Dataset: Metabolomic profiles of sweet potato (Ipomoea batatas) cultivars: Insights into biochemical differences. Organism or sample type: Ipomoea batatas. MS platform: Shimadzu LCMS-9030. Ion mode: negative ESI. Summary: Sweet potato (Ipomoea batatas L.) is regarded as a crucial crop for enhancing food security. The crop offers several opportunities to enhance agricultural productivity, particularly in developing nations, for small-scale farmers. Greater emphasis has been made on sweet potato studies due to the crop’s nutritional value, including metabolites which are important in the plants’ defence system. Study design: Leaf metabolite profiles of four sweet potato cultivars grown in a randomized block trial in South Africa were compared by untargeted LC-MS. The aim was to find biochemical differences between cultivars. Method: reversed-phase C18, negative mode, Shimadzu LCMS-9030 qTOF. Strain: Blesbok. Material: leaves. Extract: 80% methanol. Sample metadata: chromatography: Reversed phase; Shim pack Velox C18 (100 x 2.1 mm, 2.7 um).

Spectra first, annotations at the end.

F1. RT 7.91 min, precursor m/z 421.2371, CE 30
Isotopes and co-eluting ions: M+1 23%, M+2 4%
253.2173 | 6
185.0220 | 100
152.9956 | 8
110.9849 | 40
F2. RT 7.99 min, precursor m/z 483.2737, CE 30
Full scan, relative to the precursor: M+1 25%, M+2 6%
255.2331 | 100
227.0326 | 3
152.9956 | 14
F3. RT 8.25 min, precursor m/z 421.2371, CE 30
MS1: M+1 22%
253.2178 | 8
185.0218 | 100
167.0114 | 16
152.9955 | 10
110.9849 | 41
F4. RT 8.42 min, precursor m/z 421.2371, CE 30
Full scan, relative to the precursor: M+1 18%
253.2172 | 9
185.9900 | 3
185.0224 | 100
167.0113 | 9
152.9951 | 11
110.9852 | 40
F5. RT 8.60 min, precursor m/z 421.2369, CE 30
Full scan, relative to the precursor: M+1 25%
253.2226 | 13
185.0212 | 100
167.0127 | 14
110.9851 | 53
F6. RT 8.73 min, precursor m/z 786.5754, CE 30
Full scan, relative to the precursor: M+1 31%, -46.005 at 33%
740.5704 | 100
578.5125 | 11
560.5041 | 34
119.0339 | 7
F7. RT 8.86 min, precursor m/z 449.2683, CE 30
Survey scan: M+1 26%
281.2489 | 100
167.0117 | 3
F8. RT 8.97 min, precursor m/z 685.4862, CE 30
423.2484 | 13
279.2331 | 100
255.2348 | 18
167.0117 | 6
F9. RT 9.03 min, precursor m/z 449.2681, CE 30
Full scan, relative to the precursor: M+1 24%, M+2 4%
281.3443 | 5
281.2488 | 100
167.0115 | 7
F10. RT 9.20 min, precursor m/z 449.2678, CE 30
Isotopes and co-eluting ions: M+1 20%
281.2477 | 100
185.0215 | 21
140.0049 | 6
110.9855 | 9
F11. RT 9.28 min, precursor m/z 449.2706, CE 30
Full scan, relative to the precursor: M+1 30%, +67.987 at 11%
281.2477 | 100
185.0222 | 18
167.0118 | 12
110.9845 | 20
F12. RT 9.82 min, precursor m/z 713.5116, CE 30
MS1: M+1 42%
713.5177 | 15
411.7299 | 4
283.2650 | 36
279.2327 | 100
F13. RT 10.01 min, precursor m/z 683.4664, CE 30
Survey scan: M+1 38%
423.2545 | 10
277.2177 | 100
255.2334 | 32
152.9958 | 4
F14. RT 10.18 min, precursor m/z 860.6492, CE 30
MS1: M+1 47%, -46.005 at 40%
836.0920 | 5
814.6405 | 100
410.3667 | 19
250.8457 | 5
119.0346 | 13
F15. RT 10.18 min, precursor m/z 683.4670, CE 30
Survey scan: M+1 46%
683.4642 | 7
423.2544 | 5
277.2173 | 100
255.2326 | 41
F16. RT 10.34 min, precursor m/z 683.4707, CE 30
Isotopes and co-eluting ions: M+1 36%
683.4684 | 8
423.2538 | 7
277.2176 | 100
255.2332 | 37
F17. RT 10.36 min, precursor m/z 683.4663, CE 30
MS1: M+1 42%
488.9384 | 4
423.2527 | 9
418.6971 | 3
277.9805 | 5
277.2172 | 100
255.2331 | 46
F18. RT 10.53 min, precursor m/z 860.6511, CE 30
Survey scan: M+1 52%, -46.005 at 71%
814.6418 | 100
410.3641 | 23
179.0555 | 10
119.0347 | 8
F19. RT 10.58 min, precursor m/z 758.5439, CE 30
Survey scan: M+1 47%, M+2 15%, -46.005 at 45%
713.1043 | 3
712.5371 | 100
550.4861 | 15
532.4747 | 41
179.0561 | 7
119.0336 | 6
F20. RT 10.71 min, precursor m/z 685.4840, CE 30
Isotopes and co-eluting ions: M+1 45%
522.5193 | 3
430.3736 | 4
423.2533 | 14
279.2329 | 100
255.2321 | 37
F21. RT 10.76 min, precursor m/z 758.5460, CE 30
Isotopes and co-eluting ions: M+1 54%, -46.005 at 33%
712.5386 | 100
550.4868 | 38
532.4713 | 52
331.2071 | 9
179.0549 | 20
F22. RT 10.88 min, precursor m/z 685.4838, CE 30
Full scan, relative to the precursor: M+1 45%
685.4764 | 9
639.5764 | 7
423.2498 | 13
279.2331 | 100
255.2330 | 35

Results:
F1 (421.2371): Likely formula C20H39O7P ([M-H]-, ion C20H38O7P-). Likely class: Glycerophospholipids.
Peaks:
- m/z 110.9849 CH4O4P-
- m/z 152.9956 C3H6O5P-
- m/z 185.0220 C4H10O6P-
- m/z 253.2173 C16H29O2-
Ranked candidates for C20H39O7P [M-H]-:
- CCCCCCC=CCCCCCCCC(=O)OCC(O)COP(=O)(O)OC (in silico) 0.17
- other 0.83
F2 (483.2737): Fragments are those of a lysophosphatidylglycerol. Mass fits LPG 16:0, C22H45O9P, as [M-H]-.
Peaks:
- m/z 152.9956 C3H6O5P-
- m/z 255.2331 C16H31O2-
F3 (421.2371): Likely formula C20H39O7P ([M-H]-, ion C20H38O7P-).
Peaks:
- m/z 110.9849 CH4O4P-
- m/z 152.9955 C3H6O5P-
- m/z 167.0114 C4H8O5P-
- m/z 185.0218 C4H10O6P-
- m/z 253.2178 C16H29O2-
Ranked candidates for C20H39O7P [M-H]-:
- CCCCCCC=CCCCCCCCC(=O)OCC(O)COP(=O)(O)OC (in silico) 0.17
- other 0.83
F4 (421.2371): Likely formula C20H39O7P ([M-H]-, ion C20H38O7P-). Likely class: Glycerophospholipids.
Peaks:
- m/z 110.9852 CH4O4P-
- m/z 152.9951 C3H6O5P-
- m/z 167.0113 C4H8O5P-
- m/z 185.0224 C4H10O6P-
- m/z 253.2172 C16H29O2-
Ranked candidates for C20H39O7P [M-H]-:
- CCCCCCC=CCCCCCCCC(=O)OCC(O)COP(=O)(O)OC (in silico) 0.17
- other 0.83
F5 (421.2369): Likely formula C20H39O7P ([M-H]-, ion C20H38O7P-). Likely class: Glycerophospholipids.
Peaks:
- m/z 110.9851 CH4O4P-
- m/z 185.0212 C4H10O6P-
Ranked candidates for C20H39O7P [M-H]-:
- CCCCCCC=CCCCCCCCC(=O)OCC(O)COP(=O)(O)OC (in silico) 0.17
- other 0.83
F6 (786.5754): Composition C43H80NO11-; not identified further. Likely class: Sphingolipids.
Peaks:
- m/z 119.0339 C4H7O4-
- m/z 560.5041 C36H66NO3-
- m/z 578.5125 C36H68NO4-
- m/z 740.5704 C42H78NO9- (loss of CH2O2)
F7 (449.2683): Likely formula C22H43O7P ([M-H]-, ion C22H42O7P-). Likely class: Glycerophospholipids.
Peaks:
- m/z 281.2489 C18H33O2-
Ranked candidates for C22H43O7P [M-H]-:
- CCCCCCCCC=CCCCCCCCC(=O)OCC(O)COP(=O)(O)OC 0.47
- CCCCCCCCC=CCCCCCCCC(=O)OC(CO)COP(=O)(O)OC 0.17
- (2-methoxy-3-phosphonooxypropyl) (Z)-octadec-9-enoate, CCCCCCCCC=CCCCCCCCC(=O)OCC(COP(=O)(O)O)OC 0.04
- other 0.32
F8 (685.4862): CCCCCC=CCC=CCCCCCCCC(=O)OC(COC(=O)CCCCCCCCCCCCCCC)COP(=O)(O)OC or a close isomer (C38H71O8P, [M-H]-). Likely class: Glycerophospholipids.
Peaks:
- m/z 167.0117 C4H8O5P-
- m/z 279.2331 C18H31O2-
Ranked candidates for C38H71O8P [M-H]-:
- CCCCCC=CCC=CCCCCCCCC(=O)OC(COC(=O)CCCCCCCCCCCCCCC)COP(=O)(O)OC 0.16
- CCCCCCCC=CCCCCCCCC(=O)OCC(COP(=O)(O)OC)OC(=O)CCCCCCCC=CCCCCCCC 0.05
- CCCCCCC=CCC=CCCCCCCCC(=O)OC(COC(=O)CCCCCCCCCCCCCC)COP(=O)(O)OC 0.04
- CCCCCC=CCC=CCCCCCCCC(=O)OCC(COP(=O)(O)OC)OC(=O)CCCCCCCCCCCCCCC (in silico) 0.03
- other 0.72
F9 (449.2681): Likely formula C22H43O7P ([M-H]-, ion C22H42O7P-). Likely class: Glycerophospholipids.
Peaks:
- m/z 167.0115 C4H8O5P-
- m/z 281.2488 C18H33O2-
Ranked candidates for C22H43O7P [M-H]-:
- CCCCCCCCC=CCCCCCCCC(=O)OCC(O)COP(=O)(O)OC 0.47
- CCCCCCCCC=CCCCCCCCC(=O)OC(CO)COP(=O)(O)OC 0.17
- (2-methoxy-3-phosphonooxypropyl) (Z)-octadec-9-enoate, CCCCCCCCC=CCCCCCCCC(=O)OCC(COP(=O)(O)O)OC 0.04
- other 0.32
F10 (449.2678): Likely formula C22H43O7P ([M-H]-, ion C22H42O7P-). Likely class: Glycerophospholipids.
Peaks:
- m/z 110.9855 CH4O4P-
- m/z 185.0215 C4H10O6P-
- m/z 281.2477 C18H33O2-
Ranked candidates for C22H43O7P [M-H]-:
- CCCCCCCCC=CCCCCCCCC(=O)OCC(O)COP(=O)(O)OC 0.47
- CCCCCCCCC=CCCCCCCCC(=O)OC(CO)COP(=O)(O)OC 0.17
- (2-methoxy-3-phosphonooxypropyl) (Z)-octadec-9-enoate, CCCCCCCCC=CCCCCCCCC(=O)OCC(COP(=O)(O)O)OC 0.04
- other 0.32
F11 (449.2706): Likely formula C22H43O7P ([M-H]-, ion C22H42O7P-). Likely class: Glycerophospholipids.
Peaks:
- m/z 110.9845 CH4O4P-
- m/z 167.0118 C4H8O5P-
- m/z 185.0222 C4H10O6P-
- m/z 281.2477 C18H33O2-
Ranked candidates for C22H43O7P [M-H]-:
- CCCCCCCCC=CCCCCCCCC(=O)OCC(O)COP(=O)(O)OC 0.47
- CCCCCCCCC=CCCCCCCCC(=O)OC(CO)COP(=O)(O)OC 0.17
- (2-methoxy-3-phosphonooxypropyl) (Z)-octadec-9-enoate, CCCCCCCCC=CCCCCCCCC(=O)OCC(COP(=O)(O)O)OC 0.04
- other 0.32
F12 (713.5116): [M-H]- of PA 37:2, C40H75O8P.
Peaks:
- m/z 279.2327 C18H31O2-
- m/z 283.2650 C18H35O2-
- m/z 713.5177 C40H74O8P- (precursor)
F13 (683.4664): Likely formula C38H69O8P ([M-H]-, ion C38H68O8P-).
Peaks:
- m/z 152.9958 C3H6O5P-
- m/z 255.2334 C16H31O2-
- m/z 277.2177 C18H29O2-
Ranked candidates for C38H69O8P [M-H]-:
- CCCCCC=CCC=CCC=CCCCCC(=O)OC(COC(=O)CCCCCCCCCCCCCCC)COP(=O)(O)OC (in silico) 0.10
- CCC=CCC=CCC=CCCCCCCCC(=O)OCC(COP(=O)(O)OC)OC(=O)CCCCCCCCCCCCCCC (in silico) 0.07
- other 0.83
F14 (860.6492): Composition C47H90NO12-; not identified further.
Peaks:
- m/z 119.0346 C4H7O4-
- m/z 814.6405 C46H88NO10- (loss of CH2O2)
F15 (683.4670): Likely formula C38H69O8P ([M-H]-, ion C38H68O8P-).
Peaks:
- m/z 255.2326 C16H31O2-
- m/z 277.2173 C18H29O2-
- m/z 683.4642 C38H68O8P- (precursor)
Ranked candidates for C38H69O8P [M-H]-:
- CCCCCC=CCC=CCC=CCCCCC(=O)OC(COC(=O)CCCCCCCCCCCCCCC)COP(=O)(O)OC (in silico) 0.10
- CCC=CCC=CCC=CCCCCCCCC(=O)OCC(COP(=O)(O)OC)OC(=O)CCCCCCCCCCCCCCC (in silico) 0.07
- other 0.83
F16 (683.4707): Likely formula C38H69O8P ([M-H]-, ion C38H68O8P-). Likely class: Glycerophospholipids.
Peaks:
- m/z 255.2332 C16H31O2-
- m/z 277.2176 C18H29O2-
- m/z 683.4684 C38H68O8P- (precursor)
Ranked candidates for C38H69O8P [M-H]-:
- CCCCCC=CCC=CCC=CCCCCC(=O)OC(COC(=O)CCCCCCCCCCCCCCC)COP(=O)(O)OC (in silico) 0.10
- CCC=CCC=CCC=CCCCCCCCC(=O)OCC(COP(=O)(O)OC)OC(=O)CCCCCCCCCCCCCCC (in silico) 0.07
- other 0.83
F17 (683.4663): Likely formula C38H69O8P ([M-H]-, ion C38H68O8P-). Likely class: Glycerophospholipids.
Peaks:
- m/z 255.2331 C16H31O2-
- m/z 277.2172 C18H29O2-
- m/z 423.2527 C20H40O7P-
Ranked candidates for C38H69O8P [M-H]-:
- CCCCCC=CCC=CCC=CCCCCC(=O)OC(COC(=O)CCCCCCCCCCCCCCC)COP(=O)(O)OC (in silico) 0.10
- CCC=CCC=CCC=CCCCCCCCC(=O)OCC(COP(=O)(O)OC)OC(=O)CCCCCCCCCCCCCCC (in silico) 0.07
- other 0.83
F18 (860.6511): Composition C47H90NO12-; not identified further. Likely class: Sphingolipids.
Peaks:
- m/z 119.0347 C4H7O4-
- m/z 179.0555 C6H11O6-
- m/z 410.3641 C25H48NO3-
- m/z 814.6418 C46H88NO10- (loss of CH2O2)
F19 (758.5439): Composition C41H76NO11-; not identified further. Likely class: Sphingolipids.
Peaks:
- m/z 179.0561 C6H11O6-
- m/z 532.4747 C34H62NO3-
- m/z 712.5371 C40H74NO9- (loss of CH2O2)
F20 (685.4840): CCCCCC=CCC=CCCCCCCCC(=O)OC(COC(=O)CCCCCCCCCCCCCCC)COP(=O)(O)OC or a close isomer (C38H71O8P, [M-H]-). Likely class: Glycerophospholipids.
Peaks:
- m/z 255.2321 C16H31O2-
- m/z 279.2329 C18H31O2-
Ranked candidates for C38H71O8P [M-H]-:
- CCCCCC=CCC=CCCCCCCCC(=O)OC(COC(=O)CCCCCCCCCCCCCCC)COP(=O)(O)OC 0.16
- CCCCCCCC=CCCCCCCCC(=O)OCC(COP(=O)(O)OC)OC(=O)CCCCCCCC=CCCCCCCC 0.05
- CCCCCCC=CCC=CCCCCCCCC(=O)OC(COC(=O)CCCCCCCCCCCCCC)COP(=O)(O)OC 0.04
- CCCCCC=CCC=CCCCCCCCC(=O)OCC(COP(=O)(O)OC)OC(=O)CCCCCCCCCCCCCCC (in silico) 0.03
- other 0.72
F21 (758.5460): Composition C41H76NO11-; not identified further. Likely class: Sphingolipids.
Peaks:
- m/z 179.0549 C6H11O6-
- m/z 331.2071 C24H27O-
- m/z 532.4713 C34H62NO3-
- m/z 712.5386 C40H74NO9- (loss of CH2O2)
F22 (685.4838): CCCCCC=CCC=CCCCCCCCC(=O)OC(COC(=O)CCCCCCCCCCCCCCC)COP(=O)(O)OC or a close isomer (C38H71O8P, [M-H]-).
Peaks:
- m/z 255.2330 C16H31O2-
- m/z 279.2331 C18H31O2-
- m/z 423.2498 C20H40O7P-
- m/z 685.4764 C38H70O8P- (precursor)
Ranked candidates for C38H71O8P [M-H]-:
- CCCCCC=CCC=CCCCCCCCC(=O)OC(COC(=O)CCCCCCCCCCCCCCC)COP(=O)(O)OC 0.16
- CCCCCCCC=CCCCCCCCC(=O)OCC(COP(=O)(O)OC)OC(=O)CCCCCCCC=CCCCCCCC 0.05
- CCCCCCC=CCC=CCCCCCCCC(=O)OC(COC(=O)CCCCCCCCCCCCCC)COP(=O)(O)OC 0.04
- CCCCCC=CCC=CCCCCCCCC(=O)OCC(COP(=O)(O)OC)OC(=O)CCCCCCCCCCCCCCC (in silico) 0.03
- other 0.72
